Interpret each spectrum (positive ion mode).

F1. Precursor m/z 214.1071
{[71.0490, 64](C4H7O+ (loss of C6H9NO3)) [74.0238, 17](C2H4NO2+ (loss of C8H12O2)) [74.0601, 49](C3H8NO+ (loss of C7H8O3)) [84.0443, 12](C4H6NO+ (loss of C6H10O3)) [84.9598, 19] [98.0600, 7](C5H8NO+ (loss of C5H8O3)) [102.0552, 100](C4H8NO2+ (loss of C6H8O2)) [113.0600, 58](C6H9O2+ (loss of C4H7NO2)) [170.0801, 9] [185.0714, 7] [194.0796, 25] [195.0919, 45] [196.0948, 7] [212.0906, 42]}
What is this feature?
C10H15NO4, [M+H]+: 3-oxo-C6-homoserine lactone or an isomer (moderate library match). CCCC(=O)CC(=O)NC1CCOC1=O. Belongs to Carboxylic acids and derivatives. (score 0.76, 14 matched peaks). Eluted at 452 s.

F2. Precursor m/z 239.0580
{[117.0577, 5] [143.0733, 11](C10H9N+•) [152.0264, 18](C8H7ClN+ (loss of C3H5NO2)) [154.0235, 6] [158.0840, 6] [178.0424, 9](C10H9ClN+ (loss of CH3NO2)) [180.0214, 100](C9H7ClNO+ (loss of C2H5NO)) [181.0248, 10] [182.0185, 30] [193.0532, 16](C10H10ClN2+ (loss of CH2O2)) [195.0503, 5] [204.0216, 9](C11H7ClNO+ (loss of H2O + NH3)) [222.0321, 20](C11H9ClNO2+ (loss of NH3)) [224.0292, 6]}
What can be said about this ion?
Ion C11H12ClN2O2+, likely [M+H]+ of C11H11ClN2O2; structure open. Confidence 0.99. Eluted at 467 s.
Structure candidates for C11H11ClN2O2 [M+H]+, most likely first: NC(Cc1c[nH]c2cc(Cl)ccc12)C(=O)O 0.21; NC(Cc1c[nH]c2c(Cl)cccc12)C(=O)O 0.17; 2-amino-3-(4-chloro-1H-indol-3-yl)propanoic acid, NC(Cc1c[nH]c2cccc(Cl)c12)C(=O)O 0.10; 5-chloro-dl-tryptophan, NC(Cc1c[nH]c2ccc(Cl)cc12)C(=O)O 0.05; other 0.47

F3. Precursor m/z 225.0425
{[116.0497, 7](C8H6N+ (loss of C2H4ClNO2)) [128.0498, 12](C9H6N+ (loss of CH4ClNO2)) [143.0606, 18](C9H7N2+ (loss of CH3ClO2)) [144.0444, 6](C9H6NO+ (loss of CH4ClNO)) [171.0557, 48](C10H7N2O+ (loss of H3ClO)) [172.0392, 7] [172.0593, 8] [179.0378, 6](C9H8ClN2+ (loss of CH2O2)) [180.0210, 6](C9H7ClNO+ (loss of CH3NO)) [182.0184, 7] [189.0666, 12](C10H9N2O2+ (loss of HCl)) [207.0323, 100](C10H8ClN2O+ (loss of H2O)) [208.0355, 12] [209.0294, 30]}
Which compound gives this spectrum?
Ion C10H10ClN2O2+, likely [M+H]+ of C10H9ClN2O2; structure open. Confidence 0.94. Eluted at 477 s.

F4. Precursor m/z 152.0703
{[65.0385, 7](C5H5+ (loss of C3H5NO2)) [92.0496, 21](C6H6N+ (loss of C2H4O2)) [93.0336, 16](C6H5O+ (loss of C2H5NO)) [110.0602, 100](C6H8NO+ (loss of C2H2O)) [111.0635, 8]}
Best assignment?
Acetaminophen, CC(=O)Nc1ccc(O)cc1; C8H9NO2, [M+H]+. No standard was run. Confidence 0.91. Eluted at 481 s.
Structure candidates for C8H9NO2 [M+H]+, most likely first: Acetaminophen, CC(=O)Nc1ccc(O)cc1 0.91; other 0.09

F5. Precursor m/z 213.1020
{[193.0765, 10] [195.0921, 100](C13H11N2+ (loss of H2O)) [196.0953, 16] [211.0871, 18]}
Identity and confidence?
Ion C13H13N2O+, likely [M+H]+ of C13H12N2O; structure open. Confidence 0.96. Eluted at 484 s.
Structure candidates for C13H12N2O [M+H]+, most likely first: Cordysinin C, CC(O)c1nccc2c1[nH]c1ccccc12 0.32; other 0.68

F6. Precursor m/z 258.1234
{[110.0607, 8](C6H8NO+ (loss of C8H8N2O)) [146.0598, 9](C9H8NO+ (loss of C5H8N2O)) [158.0603, 19](C10H8NO+ (loss of C4H8N2O)) [173.0698, 22] [178.1232, 60] [179.1256, 12] [185.0713, 37](C11H9N2O+ (loss of C3H7NO)) [195.0910, 9](C13H11N2+ (loss of CH5NO2)) [211.0864, 24](C13H11N2O+ (loss of CH5NO)) [212.1189, 12](C13H14N3+ (loss of CH2O2)) [223.0872, 42](C14H11N2O+ (loss of H2O + NH3)) [240.1141, 100](C14H14N3O+ (loss of H2O)) [241.1162, 13] [258.1255, 31](precursor)}
What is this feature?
Ion C14H16N3O2+, likely [M+H]+ of C14H15N3O2; structure open. Confidence 0.83. Eluted at 499 s.

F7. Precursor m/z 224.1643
{[97.9687, 10] [118.0658, 16](C8H8N+ (loss of C5H14O2)) [120.0805, 19](C8H10N+ (loss of C5H12O2)) [133.0889, 9] [144.0445, 11] [148.1124, 100](C10H14N+ (loss of C3H8O2)) [149.1160, 11] [161.0711, 23] [180.0217, 19] [188.1442, 26](C13H18N+ (loss of 2 H2O)) [196.0148, 13] [206.1547, 93](C13H20NO+ (loss of H2O)) [207.1595, 10] [224.1661, 12](precursor)}
Which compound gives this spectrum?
Ion C13H22NO2+, likely [M+H]+ of C13H21NO2; structure open. Likely class: Benzene and substituted derivatives. Confidence 0.94. Eluted at 500 s.
Structure candidates for C13H21NO2 [M+H]+, most likely first: 1-[N-(2-hydroxypropyl)-4-methylanilino]propan-2-ol, Cc1ccc(N(CC(C)O)CC(C)O)cc1 0.34; 1-[N-(2-hydroxypropyl)-3-methylanilino]propan-2-ol, Cc1cccc(N(CC(C)O)CC(C)O)c1 0.15; 1-[N-(2-hydroxypropyl)-2-methylanilino]propan-2-ol, Cc1ccccc1N(CC(C)O)CC(C)O 0.06; other 0.45

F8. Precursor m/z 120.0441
{[56.9650, 4] [65.0386, 93](C5H5+ (loss of C2HNO)) [66.0419, 5] [72.9372, 5] [78.9847, 83] [79.9848, 7] [80.9933, 7] [91.0536, 13] [92.0495, 100](C6H6N+ (loss of CO)) [93.0532, 7] [96.9954, 38] [118.0658, 7] [120.0453, 12](precursor)}
What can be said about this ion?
Composition C7H6NO+; not identified further. Confidence 0.90. Eluted at 500 s.

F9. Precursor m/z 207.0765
{[70.0651, 5](C4H8N+ (loss of C6H3NO3)) [84.9596, 15] [116.0499, 12](C8H6N+ (loss of C2H5NO3)) [118.0653, 7](C8H8N+ (loss of C2H3NO3)) [120.0446, 6](C7H6NO+ (loss of C3H5NO2)) [143.0609, 6](C9H7N2+ (loss of CH2O2 + H2O)) [144.0447, 100](C9H6NO+ (loss of CH5NO2)) [145.0481, 9] [161.0715, 38](C9H9N2O+ (loss of CH2O2)) [162.0550, 8](C9H8NO2+ (loss of CH3NO)) [162.0742, 5] [169.0756, 7] [171.0559, 9](C10H7N2O+ (loss of 2 H2O)) [193.0767, 20]}
What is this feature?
Ion C10H11N2O3+, likely [M+H]+ of C10H10N2O3; structure open. Confidence 0.85. Eluted at 501 s.

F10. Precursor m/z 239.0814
{[161.0473, 5] [192.0689, 4] [221.0714, 95](C14H9N2O+ (loss of H2O)) [222.0746, 14] [239.0817, 100](precursor)}
Best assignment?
Ion C14H11N2O2+, likely [M+H]+ of C14H10N2O2; structure open. Confidence 0.95. Eluted at 508 s.
Structure candidates for C14H10N2O2 [M+H]+, most likely first: 6-methylphenazine-1-carboxylic acid, Cc1cccc2nc3c(C(=O)O)cccc3nc12 0.14; CC(=O)c1cccc2nc3c(O)cccc3nc12 (in silico) 0.13; 1-(2-hydroxyphenazin-1-yl)ethanone, CC(=O)c1c(O)ccc2nc3ccccc3nc12 0.04; other 0.69

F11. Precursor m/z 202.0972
{[114.9719, 16] [124.9675, 5] [135.9451, 4] [145.0400, 12](C8H5N2O+ (loss of C3H7N)) [146.0251, 4] [163.0508, 17] [173.0712, 100](C10H9N2O+ (loss of CH3N)) [174.0750, 16] [176.9805, 6] [202.0979, 30](precursor)}
Identity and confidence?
Composition C11H12N3O+; not identified further. Confidence 0.97. Eluted at 522 s.

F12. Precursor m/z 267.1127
{[84.9596, 2] [132.0451, 6](C8H6NO+ (loss of C8H9NO)) [188.0343, 3] [223.0508, 10](C13H7N2O2+ (loss of C3H8)) [224.0536, 2] [225.0658, 9](C13H9N2O2+ (loss of C3H6)) [235.0509, 3] [239.0824, 6](C14H11N2O2+ (loss of C2H4)) [241.0610, 2] [247.0877, 6] [251.0815, 8](C15H11N2O2+ (loss of CH4)) [252.0881, 3](C15H12N2O2+•) [265.0961, 4] [267.1130, 100](precursor)}
What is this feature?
Best ion formula, uncertain: C16H15N2O2+. Confidence 0.79. Eluted at 529 s.

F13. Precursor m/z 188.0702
{[55.9341, 14] [72.9370, 9] [84.9604, 12] [87.0437, 13] [97.9692, 18] [113.9656, 11] [118.0650, 9](C8H8N+ (loss of C3H2O2)) [118.9433, 19] [136.9538, 11] [142.0647, 25](C10H8N+ (loss of CH2O2)) [145.0761, 12] [146.0603, 14](C9H8NO+ (loss of C2H2O)) [170.0602, 100](C11H8NO+ (loss of H2O)) [188.0704, 79](precursor)}
What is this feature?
Composition C11H10NO2+; not identified further. Confidence 0.99. Eluted at 529 s.

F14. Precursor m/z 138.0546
{[65.0385, 17](C5H5+ (loss of C2H3NO2)) [92.0496, 82](C6H6N+ (loss of CH2O2)) [93.0531, 5] [120.0446, 100](C7H6NO+ (loss of H2O)) [121.0478, 8]}
Identity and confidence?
Composition C7H8NO2+; not identified further. Likely class: Benzene and substituted derivatives. Confidence 1.00. Eluted at 540 s.

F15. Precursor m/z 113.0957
{[56.9647, 7] [65.0384, 5](C5H5+ (loss of C2H8O)) [67.0542, 56](C5H7+ (loss of C2H6O)) [68.0576, 6] [93.0697, 14] [95.0856, 100](C7H11+ (loss of H2O)) [96.0889, 7] [113.0964, 11](precursor)}
Identity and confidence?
Ion C7H13O+, likely [M+H]+ of C7H12O; structure open. Confidence 0.97. Eluted at 541 s.

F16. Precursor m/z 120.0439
{[65.0385, 83](C5H5+ (loss of C2HNO)) [66.0419, 5] [92.0496, 100](C6H6N+ (loss of CO)) [93.0529, 7] [120.0447, 17](precursor)}
Which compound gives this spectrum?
Composition C7H6NO+; not identified further. Confidence 1.00. Eluted at 541 s.

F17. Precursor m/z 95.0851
{[55.0543, 5](C4H7+ (loss of C3H4)) [65.0386, 19](C5H5+ (loss of C2H6)) [66.0423, 9] [67.0542, 100](C5H7+ (loss of C2H4)) [68.0575, 10] [71.9295, 4] [77.0385, 10] [79.0542, 10](C6H7+ (loss of CH4)) [80.0615, 9] [82.0138, 21] [91.0143, 5] [91.0543, 14] [93.0708, 11] [95.0857, 53](precursor)}
Annotation?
Composition C7H11+; not identified further. Confidence 1.00. Eluted at 543 s.

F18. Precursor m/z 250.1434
{[95.0856, 49](C7H11+ (loss of C7H9NO3)) [113.0963, 12](C7H13O+ (loss of C7H7NO2)) [120.0445, 100](C7H6NO+ (loss of C7H14O2)) [121.0480, 8] [138.0552, 10](C7H8NO2+ (loss of C7H12O))}
Which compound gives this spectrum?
Composition C14H20NO3+; not identified further. Likely class: Benzene and substituted derivatives. Confidence 1.00. Eluted at 545 s.

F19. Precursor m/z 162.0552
{[89.0383, 12](C7H5+ (loss of C2H3NO2)) [92.0497, 4](C6H6N+ (loss of C3H2O2)) [94.0652, 5] [116.0499, 27](C8H6N+ (loss of CH2O2)) [117.0529, 4] [118.0662, 4](C8H8N+ (loss of CO2)) [120.0446, 16](C7H6NO+ (loss of C2H2O)) [130.0653, 6] [131.0020, 4] [132.0461, 3] [132.0812, 4] [144.0447, 37](C9H6NO+ (loss of H2O)) [160.0773, 4] [162.0555, 100](precursor)}
What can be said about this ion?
Ion C9H8NO2+, likely [M+H]+ of C9H7NO2; structure open. Likely class: Quinolines and derivatives. Confidence 0.92. Eluted at 557 s.

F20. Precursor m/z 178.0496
{[56.9647, 14] [80.9923, 6] [92.0497, 16](C6H6N+ (loss of C3H2O3)) [104.0498, 7](C7H6N+ (loss of C2H2O3)) [105.0338, 9](C7H5O+ (loss of C2H3NO2)) [105.0442, 7] [120.0447, 35](C7H6NO+ (loss of C2H2O2)) [130.0295, 11] [132.0446, 100](C8H6NO+ (loss of CH2O2)) [133.0480, 13] [144.0445, 11] [148.0401, 54](C8H6NO2+ (loss of CH2O)) [149.0437, 6] [178.0508, 20](precursor)}
What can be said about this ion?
Ion C9H8NO3+, likely [M+H]+ of C9H7NO3; structure open. Confidence 0.87. Eluted at 563 s.

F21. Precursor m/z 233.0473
{[179.0608, 20](C12H7N2+ (loss of H3ClO)) [180.0685, 29](C12H8N2+•) [181.0720, 4] [188.0269, 5](C11H7ClN+ (loss of CH3NO)) [215.0376, 100](C12H8ClN2+ (loss of H2O)) [216.0410, 14] [217.0346, 31] [233.0482, 27](precursor)}
Which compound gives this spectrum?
Ion C12H10ClN2O+, likely [M+H]+ of C12H9ClN2O; structure open. Confidence 0.99. Eluted at 564 s.
Structure candidates for C12H9ClN2O [M+H]+, most likely first: OCc1nccc2c1[nH]c1ccc(Cl)cc12 (in silico) 0.06; OCc1nccc2c1[nH]c1c(Cl)cccc12 (in silico) 0.05; other 0.89

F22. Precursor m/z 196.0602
{[91.0544, 7](C7H7+ (loss of C2H3NO4)) [92.0496, 14](C6H6N+ (loss of C3H4O4)) [120.0446, 100](C7H6NO+ (loss of C2H4O3)) [121.0482, 9] [132.0445, 61](C8H6NO+ (loss of CH2O2 + H2O)) [133.0485, 5] [148.0397, 45](C8H6NO2+ (loss of CH4O2)) [149.0425, 4] [178.0505, 11](C9H8NO3+ (loss of H2O))}
What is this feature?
Ion C9H10NO4+, likely [M+H]+ of C9H9NO4; structure open. Likely class: Benzene and substituted derivatives. Confidence 1.00. Eluted at 565 s.
Structure candidates for C9H9NO4 [M+H]+, most likely first: 2-[(2-hydroxyacetyl)amino]benzoic acid, O=C(CO)Nc1ccccc1C(=O)O (in silico) 0.18; other 0.82

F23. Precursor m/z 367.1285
{[144.0444, 10](C9H6NO+) [162.0553, 5](C9H8NO2+) [188.0709, 4](C11H10NO2+ (loss of C9H9NO3)) [212.0712, 18](C13H10NO2+ (loss of C7H9NO3)) [230.0819, 9](C13H12NO3+ (loss of C7H7NO2)) [289.0978, 20](C18H13N2O2+ (loss of C2H6O3)) [303.1139, 5](C19H15N2O2+ (loss of CH2O2 + H2O)) [313.0974, 21](C20H13N2O2+ (loss of 3 H2O)) [331.1085, 100](C20H15N2O3+ (loss of 2 H2O)) [332.1120, 25] [349.1190, 26](C20H17N2O4+ (loss of H2O)) [350.1220, 6]}
Best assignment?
Ion C20H19N2O5+, likely [M+H]+ of C20H18N2O5; structure open. Confidence 0.91. Eluted at 570 s.

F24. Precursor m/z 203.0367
{[140.0498, 1](C10H6N+ (loss of CH2ClN)) [167.0606, 1](C11H7N2+ (loss of HCl)) [168.0685, 9](C11H8N2+•) [169.0717, 1] [176.0264, 1](C10H7ClN+ (loss of HCN)) [203.0374, 100](precursor)}
Best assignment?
Ion C11H8ClN2+, likely [M+H]+ of C11H7ClN2; structure open. Confidence 0.94. Eluted at 572 s.

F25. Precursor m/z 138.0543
{[65.0383, 55](C5H5+ (loss of C2H3NO2)) [92.0499, 100](C6H6N+ (loss of CH2O2)) [93.0526, 18] [120.0442, 100](C7H6NO+ (loss of H2O)) [121.0476, 28]}
Which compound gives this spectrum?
Composition C7H8NO2+; not identified further. Likely class: Benzene and substituted derivatives. Confidence 1.00. Eluted at 577 s.

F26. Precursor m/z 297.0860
{[120.0445, 11](C7H6NO+ (loss of C9H7NO3)) [235.0870, 11](C15H11N2O+ (loss of CH2O3)) [249.0661, 100](C15H9N2O2+ (loss of CH4O2)) [250.0696, 18] [261.0660, 7](C16H9N2O2+ (loss of 2 H2O)) [265.0973, 9] [279.0768, 14](C16H11N2O3+ (loss of H2O)) [297.0874, 13](precursor)}
What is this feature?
Ion C16H13N2O4+, likely [M+H]+ of C16H12N2O4; structure open. Confidence 0.93. Eluted at 588 s.

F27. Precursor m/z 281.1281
{[130.0651, 1](C9H8N+ (loss of C8H9NO2)) [205.0764, 1](C14H9N2+ (loss of C3H8O2)) [206.0840, 1] [207.0908, 1](C14H11N2+ (loss of C3H6O2)) [213.0666, 1](C12H9N2O2+ (loss of C5H8)) [232.0284, 1] [233.0715, 1](C15H9N2O+ (loss of C2H8O)) [239.0819, 5](C14H11N2O2+ (loss of C3H6)) [240.0852, 1] [250.0392, 1] [251.0818, 10](C15H11N2O2+ (loss of C2H6)) [252.0887, 4](C15H12N2O2+•) [253.0943, 1] [281.1288, 100](precursor)}
What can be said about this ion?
Ion C17H17N2O2+, likely [M+H]+ of C17H16N2O2; structure open. Confidence 0.95. Eluted at 594 s.
Structure candidates for C17H16N2O2 [M+H]+, most likely first: 2-(4-propylphenyl)imidazo[1,2-a]pyridine-6-carboxylic acid, CCCc1ccc(-c2cn3cc(C(=O)O)ccc3n2)cc1 0.12; CCCc1c(-c2ccccc2)nc2ccc(C(=O)O)cn12 (in silico) 0.05; 1-(2-propylphenyl)benzimidazole-5-carboxylic acid, CCCc1ccccc1-n1cnc2cc(C(=O)O)ccc21 0.03; other 0.80

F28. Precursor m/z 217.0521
{[154.0656, 1](C11H8N+ (loss of CH2ClN)) [181.0763, 5](C12H9N2+ (loss of HCl)) [182.0840, 23](C12H10N2+•) [183.0873, 3] [217.0529, 100](precursor)}
Which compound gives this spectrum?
Ion C12H10ClN2+, likely [M+H]+ of C12H9ClN2; structure open. Confidence 0.93. Eluted at 600 s.
Structure candidates for C12H9ClN2 [M+H]+, most likely first: 6-chloro-1-methyl-9H-pyrido[3,4-b]indole, Cc1nccc2c1[nH]c1ccc(Cl)cc12 0.16; ClCc1nccc2c1[nH]c1ccccc12 (in silico) 0.11; 7-chloro-1-methyl-9H-pyrido[3,4-b]indole, Cc1nccc2c1[nH]c1cc(Cl)ccc12 0.08; 3-chloro-1-methyl-9H-pyrido[3,4-b]indole, Cc1nc(Cl)cc2c1[nH]c1ccccc12 0.03; other 0.62

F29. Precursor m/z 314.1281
{[192.0685, 2] [193.0763, 21](C13H9N2+ (loss of C7H7NO)) [194.0813, 4] [211.0871, 3](C13H11N2O+ (loss of C7H5N)) [269.1076, 8](C19H13N2+ (loss of CH3NO)) [270.1106, 2] [284.1187, 2](C19H14N3+ (loss of CH2O)) [286.1342, 42](C19H16N3+ (loss of CO)) [287.1374, 10] [296.1186, 3](C20H14N3+ (loss of H2O)) [314.1292, 100](precursor)}
Identity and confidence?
Ion C20H16N3O+, likely [M+H]+ of C20H15N3O; structure open. Confidence 0.84. Eluted at 600 s.
Structure candidates for C20H15N3O [M+H]+, most likely first: O=CNc1ccccc1C1=Nc2ccccc2Nc2ccccc21 (in silico) 0.15; other 0.85

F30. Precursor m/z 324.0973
{[133.0762, 20](C8H9N2+ (loss of C9H5NO4)) [148.0396, 6](C8H6NO2+ (loss of C9H8N2O2)) [159.0920, 4] [219.0920, 100](C15H11N2+ (loss of C2H3NO4)) [220.0953, 17] [235.0870, 5](C15H11N2O+ (loss of C2H3NO3)) [262.0979, 24](C16H12N3O+ (loss of CH2O3)) [263.0821, 4](C16H11N2O2+ (loss of CH3NO2)) [263.1009, 5]}
What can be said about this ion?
Ion C17H14N3O4+, likely [M+H]+ of C17H13N3O4; structure open. Confidence 0.93. Eluted at 600 s.

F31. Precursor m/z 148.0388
{[65.0386, 28](C5H5+ (loss of C3HNO2)) [77.0387, 42](C6H5+ (loss of C2HNO2)) [91.0542, 10] [92.0495, 100](C6H6N+ (loss of C2O2)) [93.0555, 14] [95.0490, 11] [105.0449, 61] [108.0809, 15] [120.0446, 81](C7H6NO+ (loss of CO)) [129.0532, 13] [130.0289, 9] [130.0401, 8] [146.0795, 27] [148.0393, 42](precursor)}
Which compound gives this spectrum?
Ion C8H6NO2+, likely [M+H]+ of C8H5NO2; structure open. Confidence 0.92. Eluted at 604 s.
Structure candidates for C8H5NO2 [M+H]+, most likely first: Isatin, O=C1C(O)=Nc2ccccc21 0.07; 2-isocyanatobenzaldehyde, O=C=Nc1ccccc1C=O 0.03; other 0.90

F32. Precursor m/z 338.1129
{[120.0446, 8](C7H6NO+) [186.0428, 5] [199.0868, 24](C12H11N2O+ (loss of C6H5NO3)) [201.0662, 100](C11H9N2O2+ (loss of C7H7NO2)) [202.0694, 14] [302.0931, 11](C18H12N3O2+ (loss of 2 H2O)) [318.1236, 14]}
What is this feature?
Ion C18H16N3O4+, likely [M+H]+ of C18H15N3O4; structure open. Confidence 0.97. Eluted at 605 s.

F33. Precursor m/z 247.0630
{[188.0714, 5] [193.0765, 9](C13H9N2+ (loss of H3ClO)) [229.0531, 100](C13H10ClN2+ (loss of H2O)) [230.0563, 14] [231.0326, 10](C12H8ClN2O+ (loss of CH4)) [231.0501, 28] [247.0638, 10](precursor)}
Best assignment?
Ion C13H12ClN2O+, likely [M+H]+ of C13H11ClN2O; structure open. Confidence 0.97. Eluted at 606 s.

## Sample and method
Organism or sample type: Pseudomonas aurantiaca
Mass spectrometer: maXis
Preparation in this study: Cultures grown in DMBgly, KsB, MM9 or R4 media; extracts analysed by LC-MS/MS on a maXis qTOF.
Strain: PB-St2
Data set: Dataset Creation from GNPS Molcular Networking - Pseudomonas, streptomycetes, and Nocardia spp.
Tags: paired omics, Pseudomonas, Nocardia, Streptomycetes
